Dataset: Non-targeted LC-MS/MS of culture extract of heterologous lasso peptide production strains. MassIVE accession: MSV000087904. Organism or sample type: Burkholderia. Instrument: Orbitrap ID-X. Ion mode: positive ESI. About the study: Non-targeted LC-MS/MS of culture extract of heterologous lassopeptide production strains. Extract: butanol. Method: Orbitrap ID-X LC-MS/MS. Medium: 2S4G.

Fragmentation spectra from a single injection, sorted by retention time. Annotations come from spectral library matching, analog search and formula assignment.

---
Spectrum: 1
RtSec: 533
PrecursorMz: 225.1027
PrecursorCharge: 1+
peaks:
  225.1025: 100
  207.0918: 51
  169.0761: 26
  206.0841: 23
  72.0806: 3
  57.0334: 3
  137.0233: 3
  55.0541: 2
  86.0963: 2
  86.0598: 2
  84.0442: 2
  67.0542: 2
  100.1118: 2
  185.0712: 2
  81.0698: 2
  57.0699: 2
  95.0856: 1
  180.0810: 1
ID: Composition C14H13N2O+; not identified further. Confidence 1.00.

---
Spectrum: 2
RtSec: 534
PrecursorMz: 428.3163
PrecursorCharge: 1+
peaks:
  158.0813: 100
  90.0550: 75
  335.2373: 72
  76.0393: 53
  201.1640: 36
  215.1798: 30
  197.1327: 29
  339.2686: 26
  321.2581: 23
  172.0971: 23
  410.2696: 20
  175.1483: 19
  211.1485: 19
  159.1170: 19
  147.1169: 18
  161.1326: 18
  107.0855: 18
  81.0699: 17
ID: Composition C27H42NO3+; not identified further. Confidence 0.99.

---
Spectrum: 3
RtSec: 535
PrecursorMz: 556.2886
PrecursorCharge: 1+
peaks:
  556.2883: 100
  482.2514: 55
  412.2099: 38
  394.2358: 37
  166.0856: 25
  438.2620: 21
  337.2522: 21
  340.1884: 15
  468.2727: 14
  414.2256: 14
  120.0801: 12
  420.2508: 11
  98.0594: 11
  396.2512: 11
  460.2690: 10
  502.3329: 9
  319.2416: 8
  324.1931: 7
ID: Likely formula C29H43NO8 ([M+Na]+, ion C29H43NNaO8+). Confidence 0.97.

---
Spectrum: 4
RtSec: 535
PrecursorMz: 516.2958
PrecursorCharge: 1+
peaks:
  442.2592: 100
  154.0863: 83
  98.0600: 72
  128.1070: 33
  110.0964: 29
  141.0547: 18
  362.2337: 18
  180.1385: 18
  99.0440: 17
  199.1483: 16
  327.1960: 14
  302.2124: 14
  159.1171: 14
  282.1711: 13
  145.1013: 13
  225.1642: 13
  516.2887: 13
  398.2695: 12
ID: Composition C29H42NO7+; not identified further. Confidence 0.98.

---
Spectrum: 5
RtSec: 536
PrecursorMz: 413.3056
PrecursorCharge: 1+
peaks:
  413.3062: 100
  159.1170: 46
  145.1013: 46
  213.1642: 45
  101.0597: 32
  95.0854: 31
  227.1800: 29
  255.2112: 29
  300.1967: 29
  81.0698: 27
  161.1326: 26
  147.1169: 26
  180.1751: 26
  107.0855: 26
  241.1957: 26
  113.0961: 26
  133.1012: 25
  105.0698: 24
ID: Composition C27H41O3+; not identified further. Class: Steroids and steroid derivatives. Confidence 1.00.

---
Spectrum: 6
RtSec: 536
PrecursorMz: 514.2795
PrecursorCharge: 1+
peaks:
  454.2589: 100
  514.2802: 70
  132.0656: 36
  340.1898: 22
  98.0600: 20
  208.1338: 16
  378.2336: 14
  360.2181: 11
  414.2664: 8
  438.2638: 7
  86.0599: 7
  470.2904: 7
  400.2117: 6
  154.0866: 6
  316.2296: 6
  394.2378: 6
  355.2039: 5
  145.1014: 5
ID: Likely formula C27H41NO7 ([M+Na]+, ion C27H41NNaO7+). Confidence 1.00.

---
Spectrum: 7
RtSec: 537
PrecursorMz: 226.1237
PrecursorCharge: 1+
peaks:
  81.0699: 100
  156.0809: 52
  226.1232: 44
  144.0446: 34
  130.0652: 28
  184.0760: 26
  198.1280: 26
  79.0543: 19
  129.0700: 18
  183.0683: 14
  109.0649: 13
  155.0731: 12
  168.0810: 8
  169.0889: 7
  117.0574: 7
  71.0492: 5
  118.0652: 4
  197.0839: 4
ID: Likely formula C15H15NO ([M+H]+, ion C15H16NO+). Class: Indoles and derivatives. Confidence 0.84.

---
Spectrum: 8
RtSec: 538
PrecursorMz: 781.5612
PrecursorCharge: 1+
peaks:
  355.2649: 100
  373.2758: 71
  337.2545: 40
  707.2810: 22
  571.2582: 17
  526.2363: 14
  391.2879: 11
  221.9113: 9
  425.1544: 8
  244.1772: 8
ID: Unknown.

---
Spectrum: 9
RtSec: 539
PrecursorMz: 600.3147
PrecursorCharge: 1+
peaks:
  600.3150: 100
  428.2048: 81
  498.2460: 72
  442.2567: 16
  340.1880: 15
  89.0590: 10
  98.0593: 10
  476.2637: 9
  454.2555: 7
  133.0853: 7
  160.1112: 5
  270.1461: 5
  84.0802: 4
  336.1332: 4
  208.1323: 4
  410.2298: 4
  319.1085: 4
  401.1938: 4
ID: Likely formula C31H47NO9 ([M+Na]+, ion C31H47NNaO9+). Confidence 0.99.

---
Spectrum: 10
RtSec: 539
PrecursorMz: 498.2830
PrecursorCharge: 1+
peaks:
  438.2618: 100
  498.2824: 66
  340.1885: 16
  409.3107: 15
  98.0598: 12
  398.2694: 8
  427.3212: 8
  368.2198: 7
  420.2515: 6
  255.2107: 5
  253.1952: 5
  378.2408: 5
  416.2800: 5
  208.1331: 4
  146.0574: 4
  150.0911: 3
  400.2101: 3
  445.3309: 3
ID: Likely formula C27H41NO6 ([M+Na]+, ion C27H41NNaO6+). Confidence 0.96.
Ranked candidates for C27H41NO6 [M+Na]+: CC(=O)OC(C)C=CC(=O)NC1CC(C)C(CC=C(C)C=CC2CC3(CCO2)OC3C)OC1C 0.04; CC(=O)CC1CC2(CO2)CC(C=CC(C)=CCC2OC(C)C(NC(=O)C=CC(C)O)CC2C)O1 0.04; CC(=O)OC(C)C=CC(=O)NC1CCC(CC=C(C)C=CC2OC(C)(C)CC3(CO3)C2O)CC1 0.04; something else 0.88

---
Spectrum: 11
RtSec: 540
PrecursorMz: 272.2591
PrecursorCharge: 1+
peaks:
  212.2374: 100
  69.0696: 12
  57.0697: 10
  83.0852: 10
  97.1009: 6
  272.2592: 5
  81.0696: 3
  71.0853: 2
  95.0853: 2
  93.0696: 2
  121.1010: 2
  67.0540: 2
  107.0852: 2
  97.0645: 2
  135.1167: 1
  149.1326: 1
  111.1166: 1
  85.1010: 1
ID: Likely formula C16H33NO2 ([M+H]+, ion C16H34NO2+). Confidence 0.94.

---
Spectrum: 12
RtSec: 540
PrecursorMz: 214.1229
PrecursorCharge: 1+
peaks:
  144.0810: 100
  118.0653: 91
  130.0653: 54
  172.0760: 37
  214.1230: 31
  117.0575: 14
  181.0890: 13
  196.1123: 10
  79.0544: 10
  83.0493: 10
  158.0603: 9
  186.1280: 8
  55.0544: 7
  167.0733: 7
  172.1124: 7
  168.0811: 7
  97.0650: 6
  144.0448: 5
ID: Composition C14H16NO+; not identified further. Class: Indoles and derivatives. Confidence 1.00.

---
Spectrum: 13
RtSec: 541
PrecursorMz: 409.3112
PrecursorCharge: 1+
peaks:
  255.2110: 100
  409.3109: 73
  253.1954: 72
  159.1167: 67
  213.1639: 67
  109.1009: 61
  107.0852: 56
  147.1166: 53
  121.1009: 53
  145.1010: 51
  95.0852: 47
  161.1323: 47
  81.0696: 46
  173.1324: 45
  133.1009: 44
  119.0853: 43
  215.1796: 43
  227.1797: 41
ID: Composition C28H41O2+; not identified further. Confidence 0.99.

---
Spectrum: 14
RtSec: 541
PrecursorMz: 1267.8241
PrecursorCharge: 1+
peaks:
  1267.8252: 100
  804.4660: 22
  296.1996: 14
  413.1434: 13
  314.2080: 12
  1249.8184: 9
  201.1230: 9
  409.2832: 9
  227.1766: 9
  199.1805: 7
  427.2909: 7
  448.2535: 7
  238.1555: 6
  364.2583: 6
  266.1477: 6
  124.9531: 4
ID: Not annotated.

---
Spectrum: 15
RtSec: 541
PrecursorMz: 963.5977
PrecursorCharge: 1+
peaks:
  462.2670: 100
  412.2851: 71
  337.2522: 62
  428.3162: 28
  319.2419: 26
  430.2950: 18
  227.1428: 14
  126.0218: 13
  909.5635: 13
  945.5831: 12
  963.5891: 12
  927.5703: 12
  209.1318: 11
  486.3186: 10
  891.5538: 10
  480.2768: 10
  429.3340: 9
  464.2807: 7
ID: No confident match or formula.

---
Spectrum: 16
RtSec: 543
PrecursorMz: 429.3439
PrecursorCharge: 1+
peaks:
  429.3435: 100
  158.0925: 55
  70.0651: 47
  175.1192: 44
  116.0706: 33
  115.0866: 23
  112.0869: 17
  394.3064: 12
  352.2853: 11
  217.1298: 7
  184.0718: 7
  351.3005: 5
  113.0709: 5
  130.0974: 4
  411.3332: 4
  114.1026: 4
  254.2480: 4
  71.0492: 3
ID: Composition C22H45N4O4+; not identified further. Class: Carboxylic acids and derivatives. Confidence 1.00.

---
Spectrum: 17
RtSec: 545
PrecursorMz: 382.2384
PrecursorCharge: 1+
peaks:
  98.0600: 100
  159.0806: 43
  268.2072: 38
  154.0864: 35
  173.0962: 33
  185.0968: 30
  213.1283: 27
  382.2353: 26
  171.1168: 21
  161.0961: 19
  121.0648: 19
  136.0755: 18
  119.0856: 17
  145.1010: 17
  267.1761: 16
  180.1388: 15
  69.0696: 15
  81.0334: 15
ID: Precursor ion composition C24H32NO3+; no structure assigned.

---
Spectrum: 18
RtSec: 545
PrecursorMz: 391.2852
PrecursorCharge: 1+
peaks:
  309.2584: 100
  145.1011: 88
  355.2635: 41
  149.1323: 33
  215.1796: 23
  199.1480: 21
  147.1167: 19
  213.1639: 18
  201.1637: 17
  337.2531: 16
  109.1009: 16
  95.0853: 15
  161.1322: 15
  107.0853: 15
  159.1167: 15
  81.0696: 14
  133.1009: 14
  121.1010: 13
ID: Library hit: 12-Ketolithocholic acid; C24H38O4; [M+H]+; CC(CCC(=O)O)C1CCC2C3CCC4CC(O)CCC4(C)C3CC(=O)C12C.

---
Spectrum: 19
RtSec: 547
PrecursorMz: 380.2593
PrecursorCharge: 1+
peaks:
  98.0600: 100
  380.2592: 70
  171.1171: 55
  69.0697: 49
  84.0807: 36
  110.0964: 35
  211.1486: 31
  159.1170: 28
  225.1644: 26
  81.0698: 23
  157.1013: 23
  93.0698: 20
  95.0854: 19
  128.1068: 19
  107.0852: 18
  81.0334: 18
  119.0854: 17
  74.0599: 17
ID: Best ion formula, uncertain: C25H34NO2+. May be an in-source fragment. Confidence 0.73.

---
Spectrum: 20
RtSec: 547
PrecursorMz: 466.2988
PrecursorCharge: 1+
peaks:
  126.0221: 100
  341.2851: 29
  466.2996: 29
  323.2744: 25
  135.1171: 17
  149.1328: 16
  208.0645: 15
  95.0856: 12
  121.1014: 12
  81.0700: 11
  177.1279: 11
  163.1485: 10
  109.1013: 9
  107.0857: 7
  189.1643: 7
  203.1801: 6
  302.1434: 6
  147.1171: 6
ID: Composition C26H44NO4S+; not identified further. Class: Steroids and steroid derivatives. Confidence 1.00.
